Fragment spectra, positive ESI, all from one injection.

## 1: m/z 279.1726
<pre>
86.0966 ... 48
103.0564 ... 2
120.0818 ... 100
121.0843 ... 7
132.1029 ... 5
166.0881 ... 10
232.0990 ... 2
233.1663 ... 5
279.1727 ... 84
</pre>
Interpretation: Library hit: H-Phe-Leu-OH; C15H22N2O3; [M+H]+; CC(C)CC(NC(=O)C(N)Cc1ccccc1)C(=O)O. Ambiguous: Phenylalanylisoleucine (CCC(C)C(NC(=O)C(N)Cc1ccccc1)C(=O)O) fits too. (Organic acids and derivatives > Carboxylic acids and derivatives). Retention time: 2.6 min.
Assigned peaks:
- 279.1727: C15H23N2O3+ precursor
- 233.1663: C14H21N2O+ (CH2O2 lost)
- 132.1029: C6H14NO2+
- 120.0818: C8H10N+
- 86.0966: C5H12N+

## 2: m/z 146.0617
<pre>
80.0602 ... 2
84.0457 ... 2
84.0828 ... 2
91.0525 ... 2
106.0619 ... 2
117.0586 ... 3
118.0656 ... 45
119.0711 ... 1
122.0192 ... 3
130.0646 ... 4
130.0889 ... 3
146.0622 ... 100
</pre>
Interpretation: Ion formula C9H8NO+; adduct and structure open. Retention time: 3.0 min.
Assigned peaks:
- 146.0622: C9H8NO+ precursor
- 118.0656: C8H8N+ (CO lost)

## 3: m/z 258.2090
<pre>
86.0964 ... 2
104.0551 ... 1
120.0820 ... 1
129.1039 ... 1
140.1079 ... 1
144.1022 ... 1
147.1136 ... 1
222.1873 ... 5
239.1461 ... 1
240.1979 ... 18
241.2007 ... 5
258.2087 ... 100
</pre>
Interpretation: C14H28NO3+; most likely C14H27NO3 as [M+H]+. No structure assigned. Retention time: 2.5 min.
Possible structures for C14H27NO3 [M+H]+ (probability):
- CC1NC(CCCCCCCC(=O)O)CCC1O 0.21
- something else 0.79
Assigned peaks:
- 258.2087: C14H28NO3+ precursor
- 240.1979: C14H26NO2+ (H2O lost)
- 222.1873: C14H24NO+ (2 H2O lost)
- 144.1022: C7H14NO2+
- 120.0820: C8H10N+
- 86.0964: C5H12N+

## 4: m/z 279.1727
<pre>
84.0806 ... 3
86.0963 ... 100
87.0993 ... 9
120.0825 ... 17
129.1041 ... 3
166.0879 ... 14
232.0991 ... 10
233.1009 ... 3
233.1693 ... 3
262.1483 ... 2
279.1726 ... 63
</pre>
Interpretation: C15H23N2O3+; most likely C15H22N2O3 as [M+H]+. No structure assigned. Retention time: 2.5 min.
Possible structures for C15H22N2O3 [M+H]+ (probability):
- H-Leu-Phe-OH, CC(C)CC(N)C(=O)NC(Cc1ccccc1)C(=O)O 0.18
- H-Ile-Phe, CCC(C)C(N)C(=O)NC(Cc1ccccc1)C(=O)O 0.13
- something else 0.69
Assigned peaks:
- 279.1726: C15H23N2O3+ precursor
- 166.0879: C9H12NO2+
- 120.0825: C8H10N+
- 86.0963: C5H12N+

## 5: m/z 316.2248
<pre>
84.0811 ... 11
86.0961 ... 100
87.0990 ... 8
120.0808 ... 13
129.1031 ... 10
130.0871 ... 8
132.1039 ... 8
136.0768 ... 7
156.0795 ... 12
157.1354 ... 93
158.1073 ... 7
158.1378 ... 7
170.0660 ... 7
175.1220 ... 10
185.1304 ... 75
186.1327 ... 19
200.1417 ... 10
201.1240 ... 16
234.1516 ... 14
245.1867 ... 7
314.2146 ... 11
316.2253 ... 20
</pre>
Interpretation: C15H30N3O4+; most likely C15H29N3O4 as [M+H]+. No structure assigned. Retention time: 2.5 min.
Assigned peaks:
- 316.2253: C15H30N3O4+ precursor
- 245.1867: C12H25N2O3+ (C3H5NO lost)
- 234.1516: C14H20NO2+ (CH10N2O2 lost)
- 201.1240: C9H17N2O3+
- 185.1304: C9H17N2O2+
- 157.1354: C8H17N2O+
- 136.0768: C8H10NO+
- 132.1039: C6H14NO2+
- 130.0871: C6H12NO2+
- 129.1031: C6H13N2O+
- 120.0808: C8H10N+
- 86.0961: C5H12N+
- 84.0811: C5H10N+

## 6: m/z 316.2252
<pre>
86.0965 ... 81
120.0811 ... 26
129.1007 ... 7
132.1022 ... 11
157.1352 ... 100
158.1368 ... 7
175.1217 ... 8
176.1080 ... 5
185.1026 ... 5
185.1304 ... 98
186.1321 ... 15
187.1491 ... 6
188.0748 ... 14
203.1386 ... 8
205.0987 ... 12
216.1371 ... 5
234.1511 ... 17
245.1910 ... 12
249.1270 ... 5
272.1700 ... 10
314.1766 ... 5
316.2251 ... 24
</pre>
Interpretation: C15H30N3O4+; most likely C15H29N3O4 as [M+H]+. No structure assigned. Retention time: 2.6 min.
Assigned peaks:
- 316.2251: C15H30N3O4+ precursor
- 234.1511: C14H20NO2+ (CH10N2O2 lost)
- 203.1386: C9H19N2O3+
- 187.1491: C14H19+
- 185.1304: C9H17N2O2+
- 157.1352: C8H17N2O+
- 132.1022: C6H14NO2+
- 120.0811: C8H10N+
- 86.0965: C5H12N+

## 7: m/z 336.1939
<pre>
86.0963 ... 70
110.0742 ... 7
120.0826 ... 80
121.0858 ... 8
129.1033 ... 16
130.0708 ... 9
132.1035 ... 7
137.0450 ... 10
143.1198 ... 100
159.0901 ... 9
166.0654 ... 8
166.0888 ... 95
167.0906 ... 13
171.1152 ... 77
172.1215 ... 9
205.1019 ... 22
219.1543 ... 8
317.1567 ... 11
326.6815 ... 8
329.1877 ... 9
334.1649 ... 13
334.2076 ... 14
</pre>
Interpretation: C17H26N3O4+; most likely C17H25N3O4 as [M+H]+. No structure assigned. Retention time: 3.0 min.
Possible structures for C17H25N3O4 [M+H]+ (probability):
- Gly-Leu-Phe, CC(C)CC(NC(=O)CN)C(=O)NC(Cc1ccccc1)C(=O)O 0.30
- Gly-Ile-Phe, CCC(C)C(NC(=O)CN)C(=O)NC(Cc1ccccc1)C(=O)O 0.07
- something else 0.63
Assigned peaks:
- 205.1019: C16H13+
- 171.1152: C8H15N2O2+
- 166.0654: C12H8N+
- 143.1198: C7H15N2O+
- 132.1035: C6H14NO2+
- 129.1033: C6H13N2O+
- 120.0826: C8H10N+
- 86.0963: C5H12N+

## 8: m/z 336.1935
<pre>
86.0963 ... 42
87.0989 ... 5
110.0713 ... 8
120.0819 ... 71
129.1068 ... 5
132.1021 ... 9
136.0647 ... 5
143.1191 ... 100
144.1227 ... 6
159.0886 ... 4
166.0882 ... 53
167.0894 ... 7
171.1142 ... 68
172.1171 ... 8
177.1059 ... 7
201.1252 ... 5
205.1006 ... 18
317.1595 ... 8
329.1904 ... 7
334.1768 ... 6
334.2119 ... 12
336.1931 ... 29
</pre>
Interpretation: C17H26N3O4+; most likely C17H25N3O4 as [M+H]+. No structure assigned. Retention time: 2.9 min.
Possible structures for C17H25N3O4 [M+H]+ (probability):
- Gly-Leu-Phe, CC(C)CC(NC(=O)CN)C(=O)NC(Cc1ccccc1)C(=O)O 0.20
- Leu-Gly-Phe, CC(C)CC(N)C(=O)NCC(=O)NC(Cc1ccccc1)C(=O)O 0.05
- Val-Ala-Phe, CC(NC(=O)C(N)C(C)C)C(=O)NC(Cc1ccccc1)C(=O)O 0.04
- something else 0.71
Assigned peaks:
- 336.1931: C17H26N3O4+ precursor
- 205.1006: C16H13+
- 201.1252: C9H17N2O3+
- 171.1142: C8H15N2O2+
- 166.0882: C9H12NO2+
- 143.1191: C7H15N2O+
- 132.1021: C6H14NO2+
- 120.0819: C8H10N+
- 110.0713: C5H8N3+
- 86.0963: C5H12N+

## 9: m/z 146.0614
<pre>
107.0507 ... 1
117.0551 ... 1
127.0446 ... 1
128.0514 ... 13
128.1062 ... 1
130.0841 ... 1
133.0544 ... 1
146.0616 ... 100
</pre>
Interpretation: Ion formula C9H8NO+; adduct and structure open. Retention time: 2.7 min.
Assigned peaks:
- 146.0616: C9H8NO+ precursor
- 128.0514: C9H6N+ (H2O lost)
- 107.0507: C7H7O+ (C2HN lost)

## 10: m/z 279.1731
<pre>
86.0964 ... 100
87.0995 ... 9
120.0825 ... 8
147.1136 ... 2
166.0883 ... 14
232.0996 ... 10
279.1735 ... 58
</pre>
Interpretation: C15H23N2O3+; most likely C15H22N2O3 as [M+H]+. No structure assigned. Class: Carboxylic acids and derivatives. Retention time: 2.5 min.
Possible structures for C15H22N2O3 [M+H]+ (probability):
- H-Leu-Phe-OH, CC(C)CC(N)C(=O)NC(Cc1ccccc1)C(=O)O 0.18
- H-Ile-Phe, CCC(C)C(N)C(=O)NC(Cc1ccccc1)C(=O)O 0.13
- something else 0.69
Assigned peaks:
- 279.1735: C15H23N2O3+ precursor
- 166.0883: C9H12NO2+
- 120.0825: C8H10N+
- 86.0964: C5H12N+

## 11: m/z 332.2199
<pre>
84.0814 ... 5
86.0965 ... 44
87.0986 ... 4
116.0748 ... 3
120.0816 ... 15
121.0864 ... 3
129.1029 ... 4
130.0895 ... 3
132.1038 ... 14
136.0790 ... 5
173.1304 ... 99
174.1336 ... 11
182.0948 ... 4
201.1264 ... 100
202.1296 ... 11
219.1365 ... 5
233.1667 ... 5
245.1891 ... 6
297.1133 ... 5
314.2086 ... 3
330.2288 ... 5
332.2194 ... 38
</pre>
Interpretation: C15H30N3O5+; most likely C15H29N3O5 as [M+H]+. No structure assigned. Class: Carboxylic acids and derivatives. Retention time: 2.6 min.
Possible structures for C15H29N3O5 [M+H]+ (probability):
- Ser-Leu-Leu, CC(C)CC(NC(=O)C(CC(C)C)NC(=O)C(N)CO)C(=O)O 0.23
- Ser-Leu-Ile, CCC(C)C(NC(=O)C(CC(C)C)NC(=O)C(N)CO)C(=O)O 0.09
- Ser-Ile-Leu, CCC(C)C(NC(=O)C(N)CO)C(=O)NC(CC(C)C)C(=O)O 0.07
- Ser-Ile-Ile, CCC(C)C(NC(=O)C(NC(=O)C(N)CO)C(C)CC)C(=O)O 0.05
- something else 0.56
Assigned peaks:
- 332.2194: C15H30N3O5+ precursor
- 233.1667: C14H21N2O+ (CH9NO4 lost)
- 219.1365: C9H19N2O4+
- 173.1304: C8H17N2O2+
- 132.1038: C6H14NO2+
- 129.1029: C6H13N2O+
- 120.0816: C8H10N+
- 86.0965: C5H12N+
- 84.0814: C5H10N+

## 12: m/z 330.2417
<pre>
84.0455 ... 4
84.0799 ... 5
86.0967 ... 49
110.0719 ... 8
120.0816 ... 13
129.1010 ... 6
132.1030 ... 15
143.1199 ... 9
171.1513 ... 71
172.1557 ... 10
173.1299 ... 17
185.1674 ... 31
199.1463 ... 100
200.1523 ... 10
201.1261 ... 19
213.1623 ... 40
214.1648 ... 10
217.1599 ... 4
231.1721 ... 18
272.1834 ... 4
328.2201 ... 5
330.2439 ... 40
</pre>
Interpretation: C16H32N3O4+; most likely C16H31N3O4 as [M+H]+. No structure assigned. Retention time: 2.5 min.
Possible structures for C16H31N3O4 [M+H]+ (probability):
- Leu-Val-Val, CC(C)CC(N)C(=O)NC(C(=O)NC(C(=O)O)C(C)C)C(C)C 0.08
- Ile-Val-Val, CCC(C)C(N)C(=O)NC(C(=O)NC(C(=O)O)C(C)C)C(C)C 0.04
- something else 0.88
Assigned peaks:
- 330.2439: C16H32N3O4+ precursor
- 231.1721: C11H23N2O3+ (C5H9NO lost)
- 213.1623: C11H21N2O2+
- 199.1463: C10H19N2O2+
- 185.1674: C10H21N2O+
- 173.1299: C8H17N2O2+
- 171.1513: C9H19N2O+
- 143.1199: C7H15N2O+
- 132.1030: C6H14NO2+
- 120.0816: C8H10N+
- 110.0719: C5H8N3+
- 86.0967: C5H12N+
- 84.0799: C5H10N+

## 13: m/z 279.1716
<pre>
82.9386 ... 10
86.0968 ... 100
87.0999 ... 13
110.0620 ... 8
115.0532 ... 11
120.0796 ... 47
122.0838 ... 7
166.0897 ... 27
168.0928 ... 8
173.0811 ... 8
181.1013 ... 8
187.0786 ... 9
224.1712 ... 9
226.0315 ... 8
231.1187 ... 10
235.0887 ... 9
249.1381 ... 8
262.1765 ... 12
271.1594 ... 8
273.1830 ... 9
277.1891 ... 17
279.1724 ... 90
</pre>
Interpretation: C15H23N2O3+; most likely C15H22N2O3 as [M+H]+. No structure assigned. Class: Carboxylic acids and derivatives. Retention time: 3.2 min.
Possible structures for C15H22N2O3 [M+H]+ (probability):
- H-Leu-Phe-OH, CC(C)CC(N)C(=O)NC(Cc1ccccc1)C(=O)O 0.08
- H-Ile-Phe, CCC(C)C(N)C(=O)NC(Cc1ccccc1)C(=O)O 0.05
- something else 0.87
Assigned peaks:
- 279.1724: C15H23N2O3+ precursor
- 181.1013: C14H13+ (CH10N2O3 lost)
- 115.0532: C9H7+
- 110.0620: C6H8NO+
- 86.0968: C5H12N+

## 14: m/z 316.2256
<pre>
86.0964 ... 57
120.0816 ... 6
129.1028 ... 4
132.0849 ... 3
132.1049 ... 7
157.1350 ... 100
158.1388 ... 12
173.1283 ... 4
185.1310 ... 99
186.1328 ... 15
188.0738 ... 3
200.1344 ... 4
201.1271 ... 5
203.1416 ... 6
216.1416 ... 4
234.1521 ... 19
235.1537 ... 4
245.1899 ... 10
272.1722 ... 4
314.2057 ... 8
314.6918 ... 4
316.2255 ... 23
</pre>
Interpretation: C15H30N3O4+; most likely C15H29N3O4 as [M+H]+. No structure assigned. Retention time: 2.5 min.
Assigned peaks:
- 316.2255: C15H30N3O4+ precursor
- 234.1521: C14H20NO2+ (CH10N2O2 lost)
- 203.1416: C9H19N2O3+
- 201.1271: C14H17O+
- 185.1310: C9H17N2O2+
- 157.1350: C8H17N2O+
- 129.1028: C6H13N2O+
- 120.0816: C8H10N+
- 86.0964: C5H12N+

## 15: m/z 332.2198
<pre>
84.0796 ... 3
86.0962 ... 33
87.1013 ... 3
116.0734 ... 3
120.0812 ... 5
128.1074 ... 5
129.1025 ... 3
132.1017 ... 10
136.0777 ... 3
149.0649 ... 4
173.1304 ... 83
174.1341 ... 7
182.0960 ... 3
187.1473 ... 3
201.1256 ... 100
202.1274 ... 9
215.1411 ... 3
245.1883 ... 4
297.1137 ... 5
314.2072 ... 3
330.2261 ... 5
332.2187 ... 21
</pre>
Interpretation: C15H30N3O5+; most likely C15H29N3O5 as [M+H]+. No structure assigned. Class: Carboxylic acids and derivatives. Retention time: 2.6 min.
Possible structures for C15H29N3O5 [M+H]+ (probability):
- Ser-Leu-Leu, CC(C)CC(NC(=O)C(CC(C)C)NC(=O)C(N)CO)C(=O)O 0.23
- Ser-Leu-Ile, CCC(C)C(NC(=O)C(CC(C)C)NC(=O)C(N)CO)C(=O)O 0.09
- Ser-Ile-Leu, CCC(C)C(NC(=O)C(N)CO)C(=O)NC(CC(C)C)C(=O)O 0.07
- Ser-Ile-Ile, CCC(C)C(NC(=O)C(NC(=O)C(N)CO)C(C)CC)C(=O)O 0.05
- something else 0.56
Assigned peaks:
- 332.2187: C15H30N3O5+ precursor
- 245.1883: C12H25N2O3+ (C3H5NO2 lost)
- 201.1256: C9H17N2O3+
- 173.1304: C8H17N2O2+
- 132.1017: C6H14NO2+
- 128.1074: C7H14NO+
- 120.0812: C8H10N+
- 86.0962: C5H12N+

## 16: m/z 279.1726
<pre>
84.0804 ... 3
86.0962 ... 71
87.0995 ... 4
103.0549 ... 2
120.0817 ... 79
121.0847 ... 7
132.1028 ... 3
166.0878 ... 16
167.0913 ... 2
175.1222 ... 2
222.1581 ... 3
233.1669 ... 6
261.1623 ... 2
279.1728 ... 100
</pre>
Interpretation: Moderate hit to H-Leu-Phe-OH, CC(C)CC(N)C(=O)NC(Cc1ccccc1)C(=O)O; C15H22N2O3 as [M+H]+. The formula is firmer than the structure. Alternative with the same formula: H-Phe-Leu-OH (CC(C)CC(NC(=O)C(N)Cc1ccccc1)C(=O)O). (Carboxylic acids and derivatives). Retention time: 2.6 min.
Assigned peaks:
- 279.1728: C15H23N2O3+ precursor
- 166.0878: C9H12NO2+
- 120.0817: C8H10N+
- 103.0549: C8H7+
- 86.0962: C5H12N+
- 84.0804: C5H10N+

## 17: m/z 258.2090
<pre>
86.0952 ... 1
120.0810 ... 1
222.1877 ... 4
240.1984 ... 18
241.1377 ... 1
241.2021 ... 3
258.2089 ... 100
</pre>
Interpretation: C14H28NO3+; most likely C14H27NO3 as [M+H]+. No structure assigned. Retention time: 2.5 min.
Possible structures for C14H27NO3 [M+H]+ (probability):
- CC1NC(CCCCCCCC(=O)O)CCC1O 0.21
- something else 0.79
Assigned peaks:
- 258.2089: C14H28NO3+ precursor
- 240.1984: C14H26NO2+ (H2O lost)
- 222.1877: C14H24NO+ (2 H2O lost)
- 120.0810: C8H10N+
- 86.0952: C5H12N+

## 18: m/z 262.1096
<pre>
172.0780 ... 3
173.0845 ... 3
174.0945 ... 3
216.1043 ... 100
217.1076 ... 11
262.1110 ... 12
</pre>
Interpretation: C14H16NO4+; most likely C14H15NO4 as [M+H]+. No structure assigned. Retention time: 3.5 min.
Assigned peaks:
- 262.1110: C14H16NO4+ precursor
- 216.1043: C13H14NO2+ (CH2O2 lost)

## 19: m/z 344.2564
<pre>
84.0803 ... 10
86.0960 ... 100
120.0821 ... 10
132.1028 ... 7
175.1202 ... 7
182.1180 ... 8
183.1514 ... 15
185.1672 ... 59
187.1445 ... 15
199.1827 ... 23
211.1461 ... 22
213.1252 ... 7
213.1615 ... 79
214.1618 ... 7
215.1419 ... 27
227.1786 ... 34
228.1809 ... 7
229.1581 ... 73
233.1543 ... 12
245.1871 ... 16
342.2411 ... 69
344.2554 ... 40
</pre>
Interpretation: C17H34N3O4+; most likely C17H33N3O4 as [M+H]+. No structure assigned. Retention time: 2.7 min.
Assigned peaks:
- 344.2554: C17H34N3O4+ precursor
- 245.1871: C12H25N2O3+ (C5H9NO lost)
- 233.1543: C15H21O2+
- 227.1786: C12H23N2O2+
- 214.1618: C15H20N+
- 213.1615: C11H21N2O2+
- 213.1252: C10H17N2O3+
- 211.1461: C11H19N2O2+
- 199.1827: C11H23N2O+
- 187.1445: C9H19N2O2+
- 185.1672: C10H21N2O+
- 183.1514: C10H19N2O+
- 182.1180: C10H16NO2+
- 132.1028: C6H14NO2+
- 120.0821: C8H10N+
- 86.0960: C5H12N+
- 84.0803: C5H10N+

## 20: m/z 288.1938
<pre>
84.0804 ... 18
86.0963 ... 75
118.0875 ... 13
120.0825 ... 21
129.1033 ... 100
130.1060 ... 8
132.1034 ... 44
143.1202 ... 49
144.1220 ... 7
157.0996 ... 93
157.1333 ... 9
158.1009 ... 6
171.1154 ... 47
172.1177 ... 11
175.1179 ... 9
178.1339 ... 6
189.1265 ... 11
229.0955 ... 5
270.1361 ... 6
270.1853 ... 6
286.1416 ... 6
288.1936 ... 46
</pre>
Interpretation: C13H26N3O4+; most likely C13H25N3O4 as [M+H]+. No structure assigned. Retention time: 2.2 min.
Possible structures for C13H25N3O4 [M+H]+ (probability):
- Gly-Val-Leu, CC(C)CC(NC(=O)C(NC(=O)CN)C(C)C)C(=O)O 0.16
- Gly-Leu-Val, CC(C)CC(NC(=O)CN)C(=O)NC(C(=O)O)C(C)C 0.11
- Gly-Val-Ile, CCC(C)C(NC(=O)C(NC(=O)CN)C(C)C)C(=O)O 0.09
- Gly-Ile-Val, CCC(C)C(NC(=O)CN)C(=O)NC(C(=O)O)C(C)C 0.07
- something else 0.57
Assigned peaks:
- 288.1936: C13H26N3O4+ precursor
- 178.1339: C10H16N3+
- 157.1333: C8H17N2O+
- 132.1034: C6H14NO2+
- 129.1033: C6H13N2O+
- 120.0825: C8H10N+
- 118.0875: C5H12NO2+
- 86.0963: C5H12N+
- 84.0804: C5H10N+

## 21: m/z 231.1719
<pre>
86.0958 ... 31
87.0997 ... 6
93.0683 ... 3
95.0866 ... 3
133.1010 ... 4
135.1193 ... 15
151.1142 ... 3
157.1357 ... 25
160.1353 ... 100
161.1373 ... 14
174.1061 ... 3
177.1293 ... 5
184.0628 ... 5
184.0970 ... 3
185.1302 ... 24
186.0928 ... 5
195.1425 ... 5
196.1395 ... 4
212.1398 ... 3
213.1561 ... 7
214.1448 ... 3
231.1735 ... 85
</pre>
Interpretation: C11H23N2O3+; most likely C11H22N2O3 as [M+H]+. No structure assigned. Class: Carboxylic acids and derivatives. Retention time: 2.7 min.
Possible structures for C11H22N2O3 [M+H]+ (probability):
- CCOC(=O)C(CC(C)C)NC(=O)C(C)N 0.30
- ethyl 2-[[(2S)-2-aminopropanoyl]amino]-3-methylpentanoate, CCOC(=O)C(NC(=O)C(C)N)C(C)CC 0.15
- something else 0.55
Assigned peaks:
- 231.1735: C11H23N2O3+ precursor
- 185.1302: C9H17N2O2+ (C2H6O lost)
- 160.1353: C8H18NO2+ (C3H5NO lost)
- 157.1357: C8H17N2O+ (C3H6O2 lost)
- 86.0958: C5H12N+

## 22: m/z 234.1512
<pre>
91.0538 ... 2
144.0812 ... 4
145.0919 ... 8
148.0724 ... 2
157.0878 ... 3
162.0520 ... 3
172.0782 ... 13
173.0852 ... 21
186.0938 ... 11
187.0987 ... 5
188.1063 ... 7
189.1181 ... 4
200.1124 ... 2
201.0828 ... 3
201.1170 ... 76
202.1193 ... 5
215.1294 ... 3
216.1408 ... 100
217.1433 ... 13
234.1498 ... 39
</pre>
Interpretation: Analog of 3-methylmethcathinone (CNC(C)C(=O)c1cccc(C)c1); mass difference +56.0262, +C3H4O. So [M+H]+ of C14H19NO2. The formula is firmer than the structure. Retention time: 3.2 min.
Assigned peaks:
- 234.1498: C14H20NO2+ precursor
- 216.1408: C14H18NO+ (H2O lost)
- 186.0938: C12H12NO+ (C2H8O lost)
- 144.0812: C10H10N+ (C4H10O2 lost)
- 91.0538: C7H7+

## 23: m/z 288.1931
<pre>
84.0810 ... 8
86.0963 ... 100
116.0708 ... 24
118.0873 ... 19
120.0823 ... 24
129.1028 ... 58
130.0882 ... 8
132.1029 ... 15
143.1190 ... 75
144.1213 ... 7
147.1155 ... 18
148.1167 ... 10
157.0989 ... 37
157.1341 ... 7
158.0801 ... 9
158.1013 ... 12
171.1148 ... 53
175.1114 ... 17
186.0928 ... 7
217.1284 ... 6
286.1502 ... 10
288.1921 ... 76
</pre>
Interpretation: C13H26N3O4+; most likely C13H25N3O4 as [M+H]+. No structure assigned. Retention time: 2.2 min.
Possible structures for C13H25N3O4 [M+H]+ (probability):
- Gly-Val-Leu, CC(C)CC(NC(=O)C(NC(=O)CN)C(C)C)C(=O)O 0.16
- Gly-Leu-Val, CC(C)CC(NC(=O)CN)C(=O)NC(C(=O)O)C(C)C 0.11
- Gly-Val-Ile, CCC(C)C(NC(=O)C(NC(=O)CN)C(C)C)C(=O)O 0.09
- Gly-Ile-Val, CCC(C)C(NC(=O)CN)C(=O)NC(C(=O)O)C(C)C 0.07
- something else 0.57
Assigned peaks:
- 288.1921: C13H26N3O4+ precursor
- 175.1114: C12H15O+
- 171.1148: C8H15N2O2+
- 158.0801: C7H12NO3+
- 157.1341: C8H17N2O+
- 157.0989: C7H13N2O2+
- 143.1190: C7H15N2O+
- 132.1029: C6H14NO2+
- 130.0882: C6H12NO2+
- 129.1028: C6H13N2O+
- 120.0823: C8H10N+
- 118.0873: C5H12NO2+
- 116.0708: C5H10NO2+
- 86.0963: C5H12N+
- 84.0810: C5H10N+

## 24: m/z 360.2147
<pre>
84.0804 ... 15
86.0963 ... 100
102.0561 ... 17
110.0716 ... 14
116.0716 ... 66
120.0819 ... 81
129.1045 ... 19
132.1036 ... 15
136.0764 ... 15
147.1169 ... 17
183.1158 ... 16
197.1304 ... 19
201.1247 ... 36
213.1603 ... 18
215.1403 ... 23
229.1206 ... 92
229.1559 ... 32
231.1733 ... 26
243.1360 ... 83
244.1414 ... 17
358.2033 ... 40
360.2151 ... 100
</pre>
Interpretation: C16H30N3O6+; most likely C16H29N3O6 as [M+H]+. No structure assigned. Retention time: 2.3 min.
Assigned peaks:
- 360.2151: C16H30N3O6+ precursor
- 243.1360: C11H19N2O4+
- 229.1559: C11H21N2O3+
- 229.1206: C10H17N2O4+
- 215.1403: C10H19N2O3+
- 213.1603: C11H21N2O2+
- 201.1247: C9H17N2O3+
- 197.1304: C10H17N2O2+
- 183.1158: C14H15+
- 147.1169: C11H15+
- 136.0764: C8H10NO+
- 132.1036: C6H14NO2+
- 120.0819: C8H10N+
- 116.0716: C5H10NO2+
- 110.0716: C5H8N3+
- 102.0561: C4H8NO2+
- 86.0963: C5H12N+
- 84.0804: C5H10N+

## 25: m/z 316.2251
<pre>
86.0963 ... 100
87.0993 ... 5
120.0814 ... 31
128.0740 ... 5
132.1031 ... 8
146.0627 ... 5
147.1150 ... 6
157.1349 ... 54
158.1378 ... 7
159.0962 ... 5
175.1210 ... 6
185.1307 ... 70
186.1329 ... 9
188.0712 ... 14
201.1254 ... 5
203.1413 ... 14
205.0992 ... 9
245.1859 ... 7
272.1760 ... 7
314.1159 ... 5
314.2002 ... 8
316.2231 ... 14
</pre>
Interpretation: C15H30N3O4+; most likely C15H29N3O4 as [M+H]+. No structure assigned. Retention time: 2.6 min.
Assigned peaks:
- 316.2231: C15H30N3O4+ precursor
- 245.1859: C12H25N2O3+ (C3H5NO lost)
- 203.1413: C9H19N2O3+
- 201.1254: C9H17N2O3+
- 185.1307: C9H17N2O2+
- 157.1349: C8H17N2O+
- 147.1150: C6H15N2O2+
- 132.1031: C6H14NO2+
- 120.0814: C8H10N+
- 86.0963: C5H12N+

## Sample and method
Source: Mus musculus
Mass spectrometer: maXis
Preparation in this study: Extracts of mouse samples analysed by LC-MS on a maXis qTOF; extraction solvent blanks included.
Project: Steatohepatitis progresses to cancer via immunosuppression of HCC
